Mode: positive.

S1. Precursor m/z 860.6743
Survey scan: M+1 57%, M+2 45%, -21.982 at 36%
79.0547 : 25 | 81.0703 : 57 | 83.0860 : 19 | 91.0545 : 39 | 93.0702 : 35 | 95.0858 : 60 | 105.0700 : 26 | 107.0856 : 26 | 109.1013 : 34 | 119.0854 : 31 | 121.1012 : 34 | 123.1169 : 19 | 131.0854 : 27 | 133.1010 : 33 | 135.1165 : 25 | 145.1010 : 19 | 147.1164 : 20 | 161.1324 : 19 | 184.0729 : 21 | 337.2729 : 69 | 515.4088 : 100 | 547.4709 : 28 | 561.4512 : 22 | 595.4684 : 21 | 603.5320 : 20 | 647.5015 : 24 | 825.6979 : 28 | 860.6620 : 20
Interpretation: triacylglycerol; TG 52:10; C55H86O6; [M+NH4]+. Retention 13.7 min. CE 25.
Annotated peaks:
- 561.4512: C35H61O5+
- 547.4709: C35H63O4+
- 515.4088: C33H55O4+
- 161.1324: C12H17+
- 147.1164: C11H15+
- 145.1010: C11H13+
- 135.1165: C10H15+
- 133.1010: C10H13+
- 131.0854: C10H11+
- 123.1169: C9H15+
- 121.1012: C9H13+
- 119.0854: C9H11+
- 109.1013: C8H13+
- 107.0856: C8H11+
- 105.0700: C8H9+
- 95.0858: C7H11+
- 93.0702: C7H9+
- 91.0545: C7H7+
- 83.0860: C6H11+
- 81.0703: C6H9+
- 79.0547: C6H7+

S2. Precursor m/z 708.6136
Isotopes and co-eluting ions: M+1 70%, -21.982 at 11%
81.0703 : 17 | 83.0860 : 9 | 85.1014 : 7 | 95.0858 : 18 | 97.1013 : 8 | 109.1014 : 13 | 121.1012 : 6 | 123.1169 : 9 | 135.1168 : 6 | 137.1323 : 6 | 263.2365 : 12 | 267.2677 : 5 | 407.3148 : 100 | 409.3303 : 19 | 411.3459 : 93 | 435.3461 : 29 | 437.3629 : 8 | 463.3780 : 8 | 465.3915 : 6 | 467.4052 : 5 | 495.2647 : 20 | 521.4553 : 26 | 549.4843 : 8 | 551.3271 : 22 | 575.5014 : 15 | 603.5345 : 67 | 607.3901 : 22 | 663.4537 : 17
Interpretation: [M+NH4]+ of TG 40:2, C43H78O6 (rule-based lipid annotation). Retention 13.7 min. CE 25.
Annotated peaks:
- 603.5345: C39H71O4+
- 521.4553: C33H61O4+
- 463.3780: C29H51O4+
- 437.3629: C27H49O4+
- 435.3461: C27H47O4+
- 407.3148: C25H43O4+
- 267.2677: C18H35O+
- 263.2365: C18H31O+
- 137.1323: C10H17+
- 135.1168: C10H15+
- 123.1169: C9H15+
- 121.1012: C9H13+
- 109.1014: C8H13+
- 97.1013: C7H13+
- 95.0858: C7H11+
- 85.1014: C6H13+
- 83.0860: C6H11+
- 81.0703: C6H9+

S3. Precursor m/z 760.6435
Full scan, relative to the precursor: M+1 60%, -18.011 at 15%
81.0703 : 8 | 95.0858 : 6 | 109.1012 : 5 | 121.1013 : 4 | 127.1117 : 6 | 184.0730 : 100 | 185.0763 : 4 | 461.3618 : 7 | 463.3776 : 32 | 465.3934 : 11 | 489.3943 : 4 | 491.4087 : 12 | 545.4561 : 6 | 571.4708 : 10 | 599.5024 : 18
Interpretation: Level 3: TG 44:4 | C47H82O6 | [M+NH4]+. Retention 13.7 min. CE 25.
Annotated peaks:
- 599.5024: C39H67O4+
- 571.4708: C37H63O4+
- 545.4561: C35H61O4+
- 491.4087: C31H55O4+
- 489.3943: C31H53O4+
- 465.3934: C29H53O4+
- 463.3776: C29H51O4+
- 461.3618: C29H49O4+
- 127.1117: C8H15O+
- 121.1013: C9H13+
- 109.1012: C8H13+
- 95.0858: C7H11+
- 81.0703: C6H9+

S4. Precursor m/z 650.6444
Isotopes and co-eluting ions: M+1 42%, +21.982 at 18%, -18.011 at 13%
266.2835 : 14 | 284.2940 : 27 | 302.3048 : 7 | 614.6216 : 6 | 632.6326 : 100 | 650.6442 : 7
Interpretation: The ion is C42H84NO3+. Likely class: Sphingolipids. Confidence 1.00. Retention 13.7 min. CE 25.
Annotated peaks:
- 650.6442: C42H84NO3+ (precursor)
- 632.6326: C42H82NO2+ (H2O lost)
- 302.3048: C18H40NO2+

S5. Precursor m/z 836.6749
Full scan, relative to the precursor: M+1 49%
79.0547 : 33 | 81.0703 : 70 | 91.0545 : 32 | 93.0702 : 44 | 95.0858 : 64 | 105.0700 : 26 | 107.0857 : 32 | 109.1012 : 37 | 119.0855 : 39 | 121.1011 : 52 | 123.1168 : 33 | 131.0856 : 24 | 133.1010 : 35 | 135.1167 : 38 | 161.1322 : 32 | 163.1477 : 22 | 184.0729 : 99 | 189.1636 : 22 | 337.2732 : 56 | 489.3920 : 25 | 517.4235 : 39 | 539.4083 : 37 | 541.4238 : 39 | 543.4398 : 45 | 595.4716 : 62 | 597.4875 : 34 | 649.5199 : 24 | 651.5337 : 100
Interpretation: Level 3: TG 50:8 | C53H86O6 | [M+NH4]+. Only the total of carbons and double bonds is known. Retention 13.8 min. CE 25.
Annotated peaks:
- 651.5337: C43H71O4+
- 649.5199: C43H69O4+
- 597.4875: C39H65O4+
- 595.4716: C39H63O4+
- 543.4398: C35H59O4+
- 539.4083: C35H55O4+
- 337.2732: C21H37O3+
- 189.1636: C14H21+
- 163.1477: C12H19+
- 161.1322: C12H17+
- 135.1167: C10H15+
- 133.1010: C10H13+
- 131.0856: C10H11+
- 123.1168: C9H15+
- 121.1011: C9H13+
- 119.0855: C9H11+
- 109.1012: C8H13+
- 107.0857: C8H11+
- 105.0700: C8H9+
- 95.0858: C7H11+
- 93.0702: C7H9+
- 91.0545: C7H7+
- 81.0703: C6H9+
- 79.0547: C6H7+

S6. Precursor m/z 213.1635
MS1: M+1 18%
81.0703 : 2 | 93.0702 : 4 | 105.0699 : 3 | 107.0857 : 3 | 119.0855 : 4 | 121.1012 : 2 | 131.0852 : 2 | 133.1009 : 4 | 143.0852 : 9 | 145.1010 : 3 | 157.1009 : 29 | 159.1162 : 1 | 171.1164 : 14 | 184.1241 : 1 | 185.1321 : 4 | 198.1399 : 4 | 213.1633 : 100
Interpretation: The ion is C16H21+. Confidence 1.00. Retention 13.8 min. CE 25.
Annotated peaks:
- 213.1633: C16H21+ (precursor)
- 198.1399: C15H18+•
- 185.1321: C14H17+ (C2H4 lost)
- 171.1164: C13H15+ (C3H6 lost)
- 159.1162: C12H15+ (C4H6 lost)
- 157.1009: C12H13+ (C4H8 lost)
- 145.1010: C11H13+ (C5H8 lost)
- 143.0852: C11H11+ (C5H10 lost)
- 133.1009: C10H13+ (C6H8 lost)
- 131.0852: C10H11+ (C6H10 lost)
- 121.1012: C9H13+ (C7H8 lost)
- 119.0855: C9H11+ (C7H10 lost)
- 107.0857: C8H11+
- 105.0699: C8H9+
- 93.0702: C7H9+
- 81.0703: C6H9+

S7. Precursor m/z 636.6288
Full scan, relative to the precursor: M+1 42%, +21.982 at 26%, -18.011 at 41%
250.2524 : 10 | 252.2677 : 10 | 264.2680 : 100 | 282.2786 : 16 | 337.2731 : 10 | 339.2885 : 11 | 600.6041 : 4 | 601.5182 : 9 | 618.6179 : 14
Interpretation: Lipid: Cer 18:1;O2/23:0 (C41H81NO3, [M+H]+). Retention 13.8 min. CE 25.
Annotated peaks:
- 618.6179: C41H80NO2+ (H2O lost)
- 337.2731: C21H37O3+
- 282.2786: C18H36NO+
- 264.2680: C18H34N+
- 250.2524: C17H32N+

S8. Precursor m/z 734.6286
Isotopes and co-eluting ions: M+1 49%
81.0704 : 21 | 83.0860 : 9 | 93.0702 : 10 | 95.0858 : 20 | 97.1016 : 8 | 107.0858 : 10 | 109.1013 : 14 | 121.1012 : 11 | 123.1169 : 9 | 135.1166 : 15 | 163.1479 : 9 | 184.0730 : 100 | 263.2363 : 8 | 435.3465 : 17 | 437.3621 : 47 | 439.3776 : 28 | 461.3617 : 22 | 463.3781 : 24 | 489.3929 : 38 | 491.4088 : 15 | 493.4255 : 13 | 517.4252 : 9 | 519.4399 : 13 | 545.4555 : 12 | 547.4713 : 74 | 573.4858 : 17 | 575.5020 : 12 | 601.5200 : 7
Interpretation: triacylglycerol; TG 42:3; C45H80O6; [M+NH4]+. Retention 13.8 min. CE 25.
Annotated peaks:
- 601.5200: C39H69O4+
- 547.4713: C35H63O4+
- 545.4555: C35H61O4+
- 519.4399: C33H59O4+
- 517.4252: C33H57O4+
- 493.4255: C31H57O4+
- 491.4088: C31H55O4+
- 489.3929: C31H53O4+
- 463.3781: C29H51O4+
- 461.3617: C29H49O4+
- 439.3776: C27H51O4+
- 437.3621: C27H49O4+
- 435.3465: C27H47O4+
- 163.1479: C12H19+
- 135.1166: C10H15+
- 123.1169: C9H15+
- 121.1012: C9H13+
- 109.1013: C8H13+
- 107.0858: C8H11+
- 97.1016: C7H13+
- 95.0858: C7H11+
- 93.0702: C7H9+
- 83.0860: C6H11+
- 81.0704: C6H9+

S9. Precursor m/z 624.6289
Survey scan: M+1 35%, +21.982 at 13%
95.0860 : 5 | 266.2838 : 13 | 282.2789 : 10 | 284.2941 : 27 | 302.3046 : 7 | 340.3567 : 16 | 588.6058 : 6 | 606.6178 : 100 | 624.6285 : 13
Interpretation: [M+H]+ of Cer 40:0;O2, C40H81NO3; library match, given at the level the spectrum supports. Class: ceramide. Retention 13.8 min. CE 25.
Annotated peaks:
- 624.6285: C40H82NO3+ (precursor)
- 606.6178: C40H80NO2+ (H2O lost)
- 340.3567: C22H46NO+
- 266.2838: C18H36N+
- 95.0860: C7H11+

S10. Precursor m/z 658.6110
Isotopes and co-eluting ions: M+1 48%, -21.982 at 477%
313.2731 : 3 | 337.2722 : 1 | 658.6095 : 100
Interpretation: [M+Na]+ of Cer 41:1;O2, C41H81NO3. Another ion of the same compound would help confirm this. Confidence 0.93. Retention 13.8 min. CE 25.
Annotated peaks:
- 658.6095: C41H81NNaO3+ (precursor)
- 337.2722: C19H38NaO3+
- 313.2731: C19H37O3+

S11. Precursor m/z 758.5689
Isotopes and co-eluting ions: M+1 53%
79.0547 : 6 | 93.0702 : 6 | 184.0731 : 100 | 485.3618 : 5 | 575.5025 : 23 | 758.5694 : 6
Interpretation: [M+H]+ of PC 34:2, C42H80NO8P (rule-based lipid annotation). Retention 13.8 min. CE 25.
Annotated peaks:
- 758.5694: C42H81NO8P+ (precursor)
- 575.5025: C37H67O4+
- 485.3618: C24H54O7P+
- 184.0731: C5H15NO4P+
- 93.0702: C7H9+
- 79.0547: C6H7+

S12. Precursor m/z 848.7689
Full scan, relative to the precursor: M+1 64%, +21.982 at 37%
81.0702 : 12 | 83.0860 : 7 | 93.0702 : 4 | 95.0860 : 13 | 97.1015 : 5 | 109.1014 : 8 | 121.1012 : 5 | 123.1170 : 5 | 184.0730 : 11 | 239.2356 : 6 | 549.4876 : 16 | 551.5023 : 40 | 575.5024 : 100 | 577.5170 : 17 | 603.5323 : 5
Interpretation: Level 3: TG 50:2 | C53H98O6 | [M+NH4]+. Retention 13.8 min. CE 25.
Annotated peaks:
- 575.5024: C37H67O4+
- 551.5023: C35H67O4+
- 549.4876: C35H65O4+
- 123.1170: C9H15+
- 121.1012: C9H13+
- 109.1014: C8H13+
- 97.1015: C7H13+
- 95.0860: C7H11+
- 93.0702: C7H9+
- 83.0860: C6H11+
- 81.0702: C6H9+

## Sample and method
Acquired on: Thermo Q Exactive Plus Orbitrap
Run type: pooled QC
Method: positive mode, reversed phase C18
Run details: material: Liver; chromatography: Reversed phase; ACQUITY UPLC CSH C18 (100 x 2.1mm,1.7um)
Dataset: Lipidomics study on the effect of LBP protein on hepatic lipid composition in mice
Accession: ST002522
